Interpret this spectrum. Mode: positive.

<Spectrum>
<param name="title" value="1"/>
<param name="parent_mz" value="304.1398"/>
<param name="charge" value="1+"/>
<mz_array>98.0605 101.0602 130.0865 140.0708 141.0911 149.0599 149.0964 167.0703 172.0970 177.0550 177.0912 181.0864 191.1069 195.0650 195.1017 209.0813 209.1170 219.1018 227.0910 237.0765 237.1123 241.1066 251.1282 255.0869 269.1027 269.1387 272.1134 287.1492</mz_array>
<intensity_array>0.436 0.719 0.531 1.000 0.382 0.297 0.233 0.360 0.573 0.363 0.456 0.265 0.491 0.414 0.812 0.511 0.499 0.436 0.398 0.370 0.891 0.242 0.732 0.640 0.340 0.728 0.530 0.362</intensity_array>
<ion>"" "C5H9O2+" "" "" "C8H13O2+" "C9H9O2+" "C10H13O+" "C9H11O3+" "C8H14NO3+" "C10H9O3+" "C11H13O2+" "C10H13O3+" "C12H15O2+" "C10H11O4+" "C11H15O3+" "C11H13O4+" "C12H17O3+" "" "C11H15O5+" "C12H13O5+" "" "C12H17O5+" "" "C12H15O6+" "C13H17O6+" "" "C12H18NO6+" ""</ion>
</Spectrum>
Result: Tentative composition C13H22NO7+. Confidence 0.84. Retention 3.6 min.

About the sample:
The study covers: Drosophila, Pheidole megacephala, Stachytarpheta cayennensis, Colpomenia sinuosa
MS platform: Q Exactive
Material: seawater dissolved organic matter
Extract: methanol (100%)
Latitude and longitude as deposited: 21.64 N, 158.06 W
Method: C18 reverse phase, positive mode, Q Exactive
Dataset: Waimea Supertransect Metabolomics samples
